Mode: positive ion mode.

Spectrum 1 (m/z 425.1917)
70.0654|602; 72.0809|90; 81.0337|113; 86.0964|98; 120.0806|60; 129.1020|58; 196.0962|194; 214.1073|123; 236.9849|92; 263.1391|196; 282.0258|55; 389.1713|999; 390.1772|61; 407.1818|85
C20H29N2O8+; most likely C20H28N2O8 as [M+H]+. No structure assigned. Class: Carboxylic acids and derivatives. RT = 1.2 min.
Annotated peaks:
  m/z 407.1818 C20H27N2O7+ (loss of H2O)
  m/z 389.1713 C20H25N2O6+ (loss of 2 H2O)
  m/z 263.1391 C14H19N2O3+
  m/z 214.1073 C10H16NO4+
  m/z 196.0962 C10H14NO3+
  m/z 129.1020 C6H13N2O+
  m/z 120.0806 C8H10N+
  m/z 86.0964 C5H12N+
  m/z 81.0337 C5H5O+
  m/z 72.0809 C4H10N+
  m/z 70.0654 C4H8N+
Structure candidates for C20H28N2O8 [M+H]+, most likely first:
  O=C(O)C(Cc1ccccc1)NC(=O)C1CCCN1CC(=O)C(O)C(O)C(O)CO (in silico) 0.10
  O=C(O)C(Cc1ccccc1)NC(=O)C1CCCN1CC1(O)OC(CO)C(O)C1O (in silico) 0.09
  not listed 0.81

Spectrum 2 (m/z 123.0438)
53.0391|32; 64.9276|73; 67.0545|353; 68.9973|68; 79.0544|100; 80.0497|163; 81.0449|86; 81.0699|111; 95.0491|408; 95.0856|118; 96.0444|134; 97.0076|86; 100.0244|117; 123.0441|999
The ion is C7H7O2+. RT = 1.3 min.
Annotated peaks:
  m/z 123.0441 precursor
  m/z 95.0491 C6H7O+ (loss of CO)
  m/z 79.0544 C6H7+ (loss of CO2)
  m/z 68.9973 C3HO2+ (loss of C4H6)
  m/z 67.0545 C5H7+ (loss of C2O2)
  m/z 53.0391 C4H5+ (loss of C3H2O2)

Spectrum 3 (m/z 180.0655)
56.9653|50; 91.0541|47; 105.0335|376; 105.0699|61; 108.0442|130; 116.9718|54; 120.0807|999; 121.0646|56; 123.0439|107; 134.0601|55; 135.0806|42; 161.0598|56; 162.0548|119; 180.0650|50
Tentative composition C9H10NO3+. Another ion of the same compound would help confirm this. RT = 1.3 min.
Annotated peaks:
  m/z 180.0650 precursor
  m/z 162.0548 C9H8NO2+ (loss of H2O)
  m/z 134.0601 C8H8NO+ (loss of CH2O2)
  m/z 123.0439 C7H7O2+ (loss of C2H3NO)
  m/z 121.0646 C8H9O+ (loss of CHNO2)
  m/z 108.0442 C6H6NO+ (loss of C3H4O2)
  m/z 105.0699 C8H9+ (loss of CHNO3)
  m/z 105.0335 C7H5O+ (loss of C2H5NO2)
  m/z 91.0541 C7H7+ (loss of C2H3NO3)

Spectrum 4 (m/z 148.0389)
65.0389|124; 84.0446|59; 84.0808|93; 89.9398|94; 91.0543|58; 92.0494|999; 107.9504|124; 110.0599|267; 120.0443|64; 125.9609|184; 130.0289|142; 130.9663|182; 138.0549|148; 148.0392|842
The ion is C8H6NO2+. RT = 1.7 min.
Annotated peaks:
  m/z 148.0392 precursor
  m/z 120.0443 C7H6NO+ (loss of CO)
  m/z 92.0494 C6H6N+ (loss of C2O2)
  m/z 65.0389 C5H5+ (loss of C3HNO2)
Structure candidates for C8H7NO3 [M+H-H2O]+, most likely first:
  Formylanthranilic acid, O=CNc1ccccc1C(=O)O 0.24
  Isatinic acid, Nc1ccccc1C(=O)C(=O)O 0.03
  not listed 0.73

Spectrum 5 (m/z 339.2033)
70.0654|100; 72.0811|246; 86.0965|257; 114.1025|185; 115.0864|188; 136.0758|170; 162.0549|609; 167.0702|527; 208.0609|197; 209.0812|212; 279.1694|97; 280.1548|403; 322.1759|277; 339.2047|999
C16H27N4O4+; most likely C16H26N4O4 as [M+H]+. No structure assigned. RT = 2.0 min.
Annotated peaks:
  m/z 339.2047 precursor
  m/z 322.1759 C16H24N3O4+ (loss of NH3)
  m/z 280.1548 C15H22NO4+ (loss of CH5N3)
  m/z 279.1694 C15H23N2O3+ (loss of CH4N2O)
  m/z 209.0812 C11H13O4+
  m/z 208.0609 C10H10NO4+
  m/z 167.0702 C9H11O3+
  m/z 162.0549 C9H8NO2+
  m/z 136.0758 C8H10NO+
  m/z 115.0864 C5H11N2O+
  m/z 114.1025 C5H12N3+
  m/z 86.0965 C5H12N+
  m/z 72.0811 C4H10N+
  m/z 70.0654 C4H8N+
Structure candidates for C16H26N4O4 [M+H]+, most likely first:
  COc1cc(CCC(=O)NCCCCN=C(N)N)cc(OC)c1O (in silico) 0.12
  not listed 0.88

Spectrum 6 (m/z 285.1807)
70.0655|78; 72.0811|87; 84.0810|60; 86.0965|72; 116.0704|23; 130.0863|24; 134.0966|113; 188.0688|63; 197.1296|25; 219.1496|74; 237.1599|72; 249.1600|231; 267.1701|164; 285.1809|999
Tentative composition C14H25N2O4+. RT = 2.0 min.
Annotated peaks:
  m/z 285.1809 precursor
  m/z 267.1701 C14H23N2O3+ (loss of H2O)
  m/z 249.1600 C14H21N2O2+ (loss of 2 H2O)
  m/z 237.1599 C13H21N2O2+ (loss of CH4O2)
  m/z 219.1496 C13H19N2O+ (loss of CH6O3)
  m/z 134.0966 C9H12N+
  m/z 130.0863 C6H12NO2+
  m/z 116.0704 C5H10NO2+
  m/z 86.0965 C5H12N+
  m/z 84.0810 C5H10N+
  m/z 72.0811 C4H10N+
  m/z 70.0655 C4H8N+

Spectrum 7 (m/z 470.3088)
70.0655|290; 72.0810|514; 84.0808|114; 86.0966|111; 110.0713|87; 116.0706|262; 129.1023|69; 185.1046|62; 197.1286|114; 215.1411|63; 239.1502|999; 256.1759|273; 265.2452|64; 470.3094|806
C21H40N7O5+; most likely C21H39N7O5 as [M+H]+. No structure assigned. Class: Polypeptides. RT = 2.1 min.
Annotated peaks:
  m/z 470.3094 precursor
  m/z 256.1759 C11H22N5O2+
  m/z 239.1502 C11H19N4O2+
  m/z 197.1286 C10H17N2O2+
  m/z 129.1023 C6H13N2O+
  m/z 116.0706 C5H10NO2+
  m/z 110.0713 C5H8N3+
  m/z 86.0966 C5H12N+
  m/z 84.0808 C5H10N+
  m/z 72.0810 C4H10N+
  m/z 70.0655 C4H8N+
Structure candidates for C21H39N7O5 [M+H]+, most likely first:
  CC(C)C(N)C(=O)NC(CCCNC(=N)N)C(=O)NC(C(=O)N1CCCC1C(=O)O)C(C)C (in silico) 0.15
  not listed 0.85

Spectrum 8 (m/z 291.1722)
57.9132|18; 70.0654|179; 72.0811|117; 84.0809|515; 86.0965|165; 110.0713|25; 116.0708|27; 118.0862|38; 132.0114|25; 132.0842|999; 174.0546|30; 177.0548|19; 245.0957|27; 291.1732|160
C13H27N2O3S+; most likely C13H26N2O3S as [M+H]+. No structure assigned. Class: Carboxylic acids and derivatives. RT = 2.1 min.
Annotated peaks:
  m/z 291.1732 precursor
  m/z 132.0842 C6H14NS+
  m/z 86.0965 C5H12N+
  m/z 84.0809 C5H10N+
  m/z 72.0811 C4H10N+
  m/z 70.0654 C4H8N+

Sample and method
Source: Homo sapiens
Acquired on: Q Exactive
Preparation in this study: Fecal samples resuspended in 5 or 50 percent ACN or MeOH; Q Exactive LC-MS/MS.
Extract: 50% acetonitrile
Material: feces
Title: Fecal characterization test dataset
MassIVE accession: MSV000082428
